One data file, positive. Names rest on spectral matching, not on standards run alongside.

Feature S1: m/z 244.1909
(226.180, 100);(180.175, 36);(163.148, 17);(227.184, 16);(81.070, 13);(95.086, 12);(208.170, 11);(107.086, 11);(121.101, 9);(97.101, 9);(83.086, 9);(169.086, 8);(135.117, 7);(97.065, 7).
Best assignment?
Ion C13H26NO3+, likely [M+H]+ of C13H25NO3; structure open. Likely class: Fatty Acyls. RT = 5.8 min.
Ranked candidates for C13H25NO3 [M+H]+: 0.21 13-amino-13-oxotridecanoic acid, NC(=O)CCCCCCCCCCCC(=O)O (in silico); 0.79 not listed
Annotated peaks: 81.070: C6H9+; 83.086: C6H11+; 95.086: C7H11+; 97.065: C6H9O+; 97.101: C7H13+; 107.086: C8H11+; 121.101: C9H13+; 135.117: C10H15+; 163.148: C12H19+ (loss of CH7NO3); 180.175: C12H22N+ (loss of CH2O2 + H2O); 208.170: C13H22NO+ (loss of 2 H2O); 226.180: C13H24NO2+ (loss of H2O)

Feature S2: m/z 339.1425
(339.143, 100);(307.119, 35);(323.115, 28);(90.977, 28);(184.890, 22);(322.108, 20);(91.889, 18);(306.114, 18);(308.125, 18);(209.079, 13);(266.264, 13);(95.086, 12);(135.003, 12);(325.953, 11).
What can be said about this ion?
No confident match or formula. RT = 6.6 min

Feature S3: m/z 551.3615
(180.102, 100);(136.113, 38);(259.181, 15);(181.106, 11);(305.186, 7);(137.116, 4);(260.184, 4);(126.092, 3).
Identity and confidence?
No confident match or formula. RT = 4.8 min

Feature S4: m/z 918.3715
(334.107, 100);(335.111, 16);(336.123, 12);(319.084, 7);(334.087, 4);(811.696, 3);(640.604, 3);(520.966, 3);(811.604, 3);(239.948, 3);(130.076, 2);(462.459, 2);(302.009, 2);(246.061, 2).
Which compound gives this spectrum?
Unknown. RT = 5.7 min

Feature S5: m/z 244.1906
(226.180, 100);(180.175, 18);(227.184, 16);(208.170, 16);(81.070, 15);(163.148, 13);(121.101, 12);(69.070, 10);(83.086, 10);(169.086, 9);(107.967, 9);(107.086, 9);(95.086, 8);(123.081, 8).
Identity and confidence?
Ion C13H26NO3+, likely [M+H]+ of C13H25NO3; structure open. Likely class: Fatty Acyls. RT = 4.8 min.
Ranked candidates for C13H25NO3 [M+H]+: 0.21 13-amino-13-oxotridecanoic acid, NC(=O)CCCCCCCCCCCC(=O)O (in silico); 0.79 not listed
Annotated peaks: 69.070: C5H9+; 81.070: C6H9+; 83.086: C6H11+; 95.086: C7H11+; 107.086: C8H11+; 121.101: C9H13+; 123.081: C8H11O+; 163.148: C12H19+ (loss of CH7NO3); 180.175: C12H22N+ (loss of CH2O2 + H2O); 208.170: C13H22NO+ (loss of 2 H2O); 226.180: C13H24NO2+ (loss of H2O)

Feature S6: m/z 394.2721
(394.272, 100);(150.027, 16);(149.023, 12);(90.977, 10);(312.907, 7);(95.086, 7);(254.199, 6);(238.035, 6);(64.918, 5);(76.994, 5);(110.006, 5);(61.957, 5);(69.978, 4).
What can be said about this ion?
No annotation. RT = 5.5 min

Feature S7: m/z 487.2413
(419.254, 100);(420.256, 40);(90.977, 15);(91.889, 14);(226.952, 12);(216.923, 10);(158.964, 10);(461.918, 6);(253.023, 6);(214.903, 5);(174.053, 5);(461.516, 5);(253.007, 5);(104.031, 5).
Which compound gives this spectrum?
Unassigned. RT = 6.2 min

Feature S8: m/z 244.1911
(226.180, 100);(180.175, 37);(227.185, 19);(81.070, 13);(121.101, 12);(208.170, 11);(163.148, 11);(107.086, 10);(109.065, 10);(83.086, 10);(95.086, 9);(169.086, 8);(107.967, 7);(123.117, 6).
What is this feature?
Ion C13H26NO3+, likely [M+H]+ of C13H25NO3; structure open. Likely class: Fatty Acyls. RT = 6.0 min.
Ranked candidates for C13H25NO3 [M+H]+: 0.21 13-amino-13-oxotridecanoic acid, NC(=O)CCCCCCCCCCCC(=O)O (in silico); 0.79 not listed
Annotated peaks: 81.070: C6H9+; 83.086: C6H11+; 95.086: C7H11+; 107.086: C8H11+; 109.065: C7H9O+; 121.101: C9H13+; 123.117: C9H15+; 163.148: C12H19+ (loss of CH7NO3); 180.175: C12H22N+ (loss of CH2O2 + H2O); 208.170: C13H22NO+ (loss of 2 H2O); 226.180: C13H24NO2+ (loss of H2O)

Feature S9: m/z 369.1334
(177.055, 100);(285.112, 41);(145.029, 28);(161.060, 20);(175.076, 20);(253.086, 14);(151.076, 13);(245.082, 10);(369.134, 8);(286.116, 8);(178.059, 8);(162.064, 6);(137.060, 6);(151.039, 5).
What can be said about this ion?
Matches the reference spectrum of curcumin. Formula C21H20O6, ion [M+H]+, structure COc1cc(C=CC(=O)CC(=O)C=Cc2ccc(O)c(OC)c2)ccc1O. Could also be COc1cc(C=CC(=O)C=C(O)C=Cc2ccc(O)c(OC)c2)ccc1O. (Diarylheptanoids). RT = 4.9 min.
Annotated peaks: 137.060: C8H9O2+; 145.029: C9H5O2+; 151.039: C8H7O3+; 151.076: C9H11O2+; 161.060: C10H9O2+; 175.076: C11H11O2+; 177.055: C10H9O3+; 245.082: C14H13O4+; 253.086: C16H13O3+; 285.112: C17H17O4+ (loss of C4H4O2); 369.134: C21H21O6+ precursor

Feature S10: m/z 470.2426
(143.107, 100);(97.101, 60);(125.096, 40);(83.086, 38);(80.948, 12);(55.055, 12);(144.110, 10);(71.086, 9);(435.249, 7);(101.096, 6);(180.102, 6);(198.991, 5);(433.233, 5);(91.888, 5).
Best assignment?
Ion C20H40NO9S+, likely [M+NH4]+ of C20H36O9S; structure open. Likely class: Fatty Acyls. RT = 4.8 min.
Annotated peaks: 55.055: C4H7+; 71.086: C5H11+; 83.086: C6H11+; 97.101: C7H13+; 101.096: C6H13O+; 125.096: C8H13O+; 143.107: C8H15O2+; 180.102: C10H14NO2+; 198.991: C4H7O7S+

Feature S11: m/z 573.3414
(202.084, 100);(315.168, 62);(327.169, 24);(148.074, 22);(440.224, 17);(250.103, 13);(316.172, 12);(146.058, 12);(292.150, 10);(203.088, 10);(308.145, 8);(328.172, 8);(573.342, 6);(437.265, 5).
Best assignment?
Unassigned. RT = 4.9 min

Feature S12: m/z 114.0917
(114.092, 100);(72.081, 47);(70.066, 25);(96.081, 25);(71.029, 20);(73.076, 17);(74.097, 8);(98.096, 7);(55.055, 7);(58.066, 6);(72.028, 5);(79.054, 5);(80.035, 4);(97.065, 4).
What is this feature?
Composition C6H12NO+; not identified further. RT = 6.5 min.
Annotated peaks: 55.055: C4H7+ (loss of C2H5NO); 58.066: C3H8N+ (loss of C3H4O); 70.066: C4H8N+ (loss of C2H4O); 72.081: C4H10N+ (loss of C2H2O); 79.054: C6H7+ (loss of H2O + NH3); 96.081: C6H10N+ (loss of H2O); 97.065: C6H9O+ (loss of NH3); 114.092: C6H12NO+ precursor

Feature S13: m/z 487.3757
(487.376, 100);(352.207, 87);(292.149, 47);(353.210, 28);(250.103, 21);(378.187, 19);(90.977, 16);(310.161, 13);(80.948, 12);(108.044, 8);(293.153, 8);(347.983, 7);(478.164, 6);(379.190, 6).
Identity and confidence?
Unassigned. RT = 5.3 min

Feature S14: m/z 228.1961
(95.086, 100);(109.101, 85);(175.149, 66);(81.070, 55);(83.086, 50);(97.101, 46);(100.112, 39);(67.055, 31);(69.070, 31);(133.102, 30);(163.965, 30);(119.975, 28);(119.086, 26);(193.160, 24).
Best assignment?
Composition C13H26NO2+; not identified further. Likely class: Fatty Acyls. RT = 6.1 min.
Annotated peaks: 67.055: C5H7+; 69.070: C5H9+; 81.070: C6H9+; 83.086: C6H11+; 95.086: C7H11+; 97.101: C7H13+; 100.112: C6H14N+; 109.101: C8H13+; 119.086: C9H11+; 133.102: C10H13+ (loss of C3H13NO2); 175.149: C13H19+ (loss of 2 H2O + NH3); 193.160: C13H21O+ (loss of H2O + NH3)

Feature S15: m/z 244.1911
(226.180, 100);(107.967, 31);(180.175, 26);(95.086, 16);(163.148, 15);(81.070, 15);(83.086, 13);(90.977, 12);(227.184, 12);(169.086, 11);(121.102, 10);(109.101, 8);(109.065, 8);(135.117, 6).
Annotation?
Ion C13H26NO3+, likely [M+H]+ of C13H25NO3; structure open. RT = 5.2 min.
Ranked candidates for C13H25NO3 [M+H]+: 0.13 13-amino-13-oxotridecanoic acid, NC(=O)CCCCCCCCCCCC(=O)O (in silico); 0.05 N-Undecanoylglycine, CCCCCCCCCCC(=O)NCC(=O)O; 0.82 not listed
Annotated peaks: 81.070: C6H9+; 83.086: C6H11+; 95.086: C7H11+; 109.065: C7H9O+; 109.101: C8H13+; 121.102: C9H13+; 135.117: C10H15+; 163.148: C12H19+ (loss of CH7NO3); 180.175: C12H22N+ (loss of CH2O2 + H2O); 226.180: C13H24NO2+ (loss of H2O)

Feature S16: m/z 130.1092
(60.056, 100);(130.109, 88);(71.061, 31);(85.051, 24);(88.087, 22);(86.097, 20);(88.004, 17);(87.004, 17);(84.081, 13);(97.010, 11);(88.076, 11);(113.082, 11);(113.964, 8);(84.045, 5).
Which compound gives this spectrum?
Ion C4H12N5+, likely [M+H]+ of C4H11N5; structure open. Likely class: Organonitrogen compounds. RT = 5.1 min.
Annotated peaks: 71.061: C3H7N2+ (loss of CH5N3); 88.087: C3H10N3+ (loss of CH2N2); 113.082: C4H9N4+ (loss of NH3); 130.109: C4H12N5+ precursor

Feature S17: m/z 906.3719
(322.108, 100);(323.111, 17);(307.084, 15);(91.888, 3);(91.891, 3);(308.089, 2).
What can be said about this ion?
Unassigned. RT = 5.6 min

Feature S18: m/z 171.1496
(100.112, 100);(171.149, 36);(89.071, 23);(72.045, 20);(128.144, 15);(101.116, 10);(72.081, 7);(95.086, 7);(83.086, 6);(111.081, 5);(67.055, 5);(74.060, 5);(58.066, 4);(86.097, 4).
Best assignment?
Ion C9H19N2O+, likely [M+H]+ of C9H18N2O; structure open. RT = 6.7 min.
Ranked candidates for C9H18N2O [M+H]+: 0.04 3-amino-N-cyclohexylpropanamide, NCCC(=O)NC1CCCCC1; 0.04 1-Cyclohexyl-3-ethylurea, CCNC(=O)NC1CCCCC1; 0.03 2-amino-N-cyclohexylpropanamide, CC(N)C(=O)NC1CCCCC1; 0.89 not listed
Annotated peaks: 67.055: C5H7+; 72.045: C3H6NO+ (loss of C6H13N); 72.081: C4H10N+ (loss of C5H9NO); 74.060: C3H8NO+ (loss of C6H11N); 83.086: C6H11+ (loss of C3H8N2O); 89.071: C3H9N2O+ (loss of C6H10); 95.086: C7H11+ (loss of C2H8N2O); 100.112: C6H14N+ (loss of C3H5NO); 111.081: C7H11O+ (loss of C2H8N2); 128.144: C8H18N+ (loss of HNCO); 171.149: C9H19N2O+ precursor

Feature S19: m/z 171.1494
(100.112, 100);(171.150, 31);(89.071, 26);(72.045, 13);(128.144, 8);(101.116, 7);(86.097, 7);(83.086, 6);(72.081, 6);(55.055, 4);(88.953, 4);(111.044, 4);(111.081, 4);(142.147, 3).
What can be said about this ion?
Ion C9H19N2O+, likely [M+H]+ of C9H18N2O; structure open. RT = 6.0 min.
Ranked candidates for C9H18N2O [M+H]+: 0.04 3-amino-N-cyclohexylpropanamide, NCCC(=O)NC1CCCCC1; 0.04 1-Cyclohexyl-3-ethylurea, CCNC(=O)NC1CCCCC1; 0.03 2-amino-N-cyclohexylpropanamide, CC(N)C(=O)NC1CCCCC1; 0.89 not listed
Annotated peaks: 55.055: C4H7+; 72.045: C3H6NO+ (loss of C6H13N); 72.081: C4H10N+ (loss of C5H9NO); 83.086: C6H11+ (loss of C3H8N2O); 86.097: C5H12N+ (loss of C4H7NO); 89.071: C3H9N2O+ (loss of C6H10); 100.112: C6H14N+ (loss of C3H5NO); 128.144: C8H18N+ (loss of HNCO); 171.150: C9H19N2O+ precursor

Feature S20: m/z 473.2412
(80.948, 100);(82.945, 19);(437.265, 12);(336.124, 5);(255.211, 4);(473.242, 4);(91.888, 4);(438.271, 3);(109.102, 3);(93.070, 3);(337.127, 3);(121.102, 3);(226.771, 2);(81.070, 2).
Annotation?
No annotation. RT = 5.0 min

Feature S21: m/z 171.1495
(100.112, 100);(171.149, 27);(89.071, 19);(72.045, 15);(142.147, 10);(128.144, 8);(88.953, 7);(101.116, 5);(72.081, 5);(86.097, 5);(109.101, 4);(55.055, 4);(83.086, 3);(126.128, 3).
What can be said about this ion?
Ion C9H19N2O+, likely [M+H]+ of C9H18N2O; structure open. RT = 5.8 min.
Ranked candidates for C9H18N2O [M+H]+: 0.04 3-amino-N-cyclohexylpropanamide, NCCC(=O)NC1CCCCC1; 0.04 1-Cyclohexyl-3-ethylurea, CCNC(=O)NC1CCCCC1; 0.03 2-amino-N-cyclohexylpropanamide, CC(N)C(=O)NC1CCCCC1; 0.89 not listed
Annotated peaks: 55.055: C4H7+; 72.045: C3H6NO+ (loss of C6H13N); 72.081: C4H10N+ (loss of C5H9NO); 86.097: C5H12N+ (loss of C4H7NO); 89.071: C3H9N2O+ (loss of C6H10); 100.112: C6H14N+ (loss of C3H5NO); 109.101: C8H13+ (loss of CH6N2O); 128.144: C8H18N+ (loss of HNCO); 171.149: C9H19N2O+ precursor

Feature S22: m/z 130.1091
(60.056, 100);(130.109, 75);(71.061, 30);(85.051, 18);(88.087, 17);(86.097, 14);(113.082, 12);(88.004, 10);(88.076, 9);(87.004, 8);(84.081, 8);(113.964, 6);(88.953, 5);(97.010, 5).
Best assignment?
Ion C4H12N5+, likely [M+H]+ of C4H11N5; structure open. RT = 4.8 min.
Annotated peaks: 71.061: C3H7N2+ (loss of CH5N3); 88.087: C3H10N3+ (loss of CH2N2); 113.082: C4H9N4+ (loss of NH3); 130.109: C4H12N5+ precursor

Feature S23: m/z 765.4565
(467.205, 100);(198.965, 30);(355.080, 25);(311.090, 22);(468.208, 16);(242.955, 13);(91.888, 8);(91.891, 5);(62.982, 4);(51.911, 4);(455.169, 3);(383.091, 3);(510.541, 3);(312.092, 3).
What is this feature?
No confident match or formula. RT = 6.1 min

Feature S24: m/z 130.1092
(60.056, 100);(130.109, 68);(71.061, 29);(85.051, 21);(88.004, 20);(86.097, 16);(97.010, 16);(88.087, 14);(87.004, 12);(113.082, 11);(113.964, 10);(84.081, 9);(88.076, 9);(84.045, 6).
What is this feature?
Ion C4H12N5+, likely [M+H]+ of C4H11N5; structure open. Likely class: Organonitrogen compounds. RT = 5.3 min.
Annotated peaks: 71.061: C3H7N2+ (loss of CH5N3); 88.087: C3H10N3+ (loss of CH2N2); 113.082: C4H9N4+ (loss of NH3); 130.109: C4H12N5+ precursor

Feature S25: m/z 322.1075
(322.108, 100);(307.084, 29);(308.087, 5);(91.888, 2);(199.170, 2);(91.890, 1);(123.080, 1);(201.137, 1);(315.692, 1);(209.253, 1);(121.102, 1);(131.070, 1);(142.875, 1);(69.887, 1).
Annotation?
Composition C19H16NO4+; not identified further. RT = 4.7 min.
Ranked candidates: 0.17 Cepharadione B, COc1cc2c3c(cc4ccccc4c3c1OC)N(C)C(=O)C2=O as [M+H]+; 0.06 COc1cc2c(cc1O)-c1cc3ccc4c(c3c[n+]1CC2)OCO4 as [M]+; 0.77 not listed
Annotated peaks: 307.084: C18H13NO4+•; 322.108: C19H16NO4+ precursor

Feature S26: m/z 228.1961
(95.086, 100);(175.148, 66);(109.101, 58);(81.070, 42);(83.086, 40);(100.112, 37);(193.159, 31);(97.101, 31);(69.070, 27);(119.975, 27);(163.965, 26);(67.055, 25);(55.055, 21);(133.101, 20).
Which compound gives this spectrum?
Composition C13H26NO2+; not identified further. Likely class: Fatty Acyls. RT = 5.9 min.
Annotated peaks: 55.055: C4H7+; 67.055: C5H7+; 69.070: C5H9+; 81.070: C6H9+; 83.086: C6H11+; 95.086: C7H11+; 97.101: C7H13+; 100.112: C6H14N+; 109.101: C8H13+; 133.101: C10H13+ (loss of C3H13NO2); 175.148: C13H19+ (loss of 2 H2O + NH3); 193.159: C13H21O+ (loss of H2O + NH3)

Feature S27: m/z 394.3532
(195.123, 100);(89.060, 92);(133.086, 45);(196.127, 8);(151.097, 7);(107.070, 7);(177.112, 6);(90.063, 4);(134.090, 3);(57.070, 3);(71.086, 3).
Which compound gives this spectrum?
Ion C21H48NO5+, likely [M+NH4]+ of C21H44O5; structure open. Likely class: Organooxygen compounds. RT = 6.3 min.
Ranked candidates for C21H44O5 [M+NH4]+: 0.13 2-[2-[2-(2-tridecoxyethoxy)ethoxy]ethoxy]ethanol, CCCCCCCCCCCCCOCCOCCOCCOCCO; 0.06 2-[2-[2-(2-tridecan-7-yloxyethoxy)ethoxy]ethoxy]ethanol, CCCCCCC(CCCCCC)OCCOCCOCCOCCO; 0.04 CCCCCCCCCCCC(C)OCCOCCOCCOCCO (in silico); 0.77 not listed
Annotated peaks: 107.070: C4H11O3+; 151.097: C6H15O4+; 195.123: C8H19O5+

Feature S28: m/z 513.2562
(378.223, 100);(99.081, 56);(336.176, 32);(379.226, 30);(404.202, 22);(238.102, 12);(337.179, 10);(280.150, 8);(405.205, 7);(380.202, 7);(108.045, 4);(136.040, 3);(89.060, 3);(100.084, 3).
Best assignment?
Unknown. RT = 5.7 min

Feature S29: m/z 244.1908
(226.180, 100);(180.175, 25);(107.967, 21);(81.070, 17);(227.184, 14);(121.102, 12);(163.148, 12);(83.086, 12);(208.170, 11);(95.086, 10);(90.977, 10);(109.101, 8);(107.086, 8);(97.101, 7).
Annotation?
Ion C13H26NO3+, likely [M+H]+ of C13H25NO3; structure open. Likely class: Fatty Acyls. RT = 5.4 min.
Ranked candidates for C13H25NO3 [M+H]+: 0.13 13-amino-13-oxotridecanoic acid, NC(=O)CCCCCCCCCCCC(=O)O (in silico); 0.05 N-Undecanoylglycine, CCCCCCCCCCC(=O)NCC(=O)O; 0.82 not listed
Annotated peaks: 81.070: C6H9+; 83.086: C6H11+; 95.086: C7H11+; 97.101: C7H13+; 107.086: C8H11+; 109.101: C8H13+; 121.102: C9H13+; 163.148: C12H19+ (loss of CH7NO3); 180.175: C12H22N+ (loss of CH2O2 + H2O); 208.170: C13H22NO+ (loss of 2 H2O); 226.180: C13H24NO2+ (loss of H2O)

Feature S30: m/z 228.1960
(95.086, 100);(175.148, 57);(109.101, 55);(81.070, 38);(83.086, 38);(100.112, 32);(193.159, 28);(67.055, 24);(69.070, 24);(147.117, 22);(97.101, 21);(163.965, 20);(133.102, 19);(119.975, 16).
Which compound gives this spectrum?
Composition C13H26NO2+; not identified further. Likely class: Fatty Acyls. RT = 5.7 min.
Annotated peaks: 67.055: C5H7+; 69.070: C5H9+; 81.070: C6H9+; 83.086: C6H11+; 95.086: C7H11+; 97.101: C7H13+; 100.112: C6H14N+; 109.101: C8H13+; 133.102: C10H13+ (loss of C3H13NO2); 147.117: C11H15+ (loss of C2H11NO2); 175.148: C13H19+ (loss of 2 H2O + NH3); 193.159: C13H21O+ (loss of H2O + NH3)

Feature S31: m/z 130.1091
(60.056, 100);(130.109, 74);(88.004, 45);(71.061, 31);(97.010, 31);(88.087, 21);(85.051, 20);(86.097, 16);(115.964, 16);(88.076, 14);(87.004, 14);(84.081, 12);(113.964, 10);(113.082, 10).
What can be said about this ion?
Ion C4H12N5+, likely [M+H]+ of C4H11N5; structure open. RT = 5.7 min.
Annotated peaks: 71.061: C3H7N2+ (loss of CH5N3); 88.087: C3H10N3+ (loss of CH2N2); 113.082: C4H9N4+ (loss of NH3); 130.109: C4H12N5+ precursor

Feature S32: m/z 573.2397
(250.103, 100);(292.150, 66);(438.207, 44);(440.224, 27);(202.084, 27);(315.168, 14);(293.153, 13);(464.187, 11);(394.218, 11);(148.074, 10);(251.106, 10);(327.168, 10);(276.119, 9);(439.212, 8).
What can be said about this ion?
Ion C33H34FN2O6+, likely [M+H]+ of C33H33FN2O6; structure open. RT = 4.8 min.
Annotated peaks: 250.103: C17H13FN+; 276.119: C19H15FN+; 292.150: C20H19FN+; 315.168: C15H25NO6+•

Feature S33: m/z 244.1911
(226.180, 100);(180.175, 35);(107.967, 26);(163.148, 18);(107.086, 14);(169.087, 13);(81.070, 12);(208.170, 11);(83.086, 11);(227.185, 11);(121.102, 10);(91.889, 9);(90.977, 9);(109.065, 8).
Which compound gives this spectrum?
Ion C13H26NO3+, likely [M+H]+ of C13H25NO3; structure open. Likely class: Fatty Acyls. RT = 5.1 min.
Ranked candidates for C13H25NO3 [M+H]+: 0.13 13-amino-13-oxotridecanoic acid, NC(=O)CCCCCCCCCCCC(=O)O (in silico); 0.05 N-Undecanoylglycine, CCCCCCCCCCC(=O)NCC(=O)O; 0.82 not listed
Annotated peaks: 81.070: C6H9+; 83.086: C6H11+; 107.086: C8H11+; 109.065: C7H9O+; 121.102: C9H13+; 163.148: C12H19+ (loss of CH7NO3); 180.175: C12H22N+ (loss of CH2O2 + H2O); 208.170: C13H22NO+ (loss of 2 H2O); 226.180: C13H24NO2+ (loss of H2O)

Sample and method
Sample origin: Homo sapiens
Instrument: Q Exactive
Preparation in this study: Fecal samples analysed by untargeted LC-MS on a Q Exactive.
Clinical group: inflammatory bowel disease
Material: feces
Data set: IBD Stool Samples Metabolomics
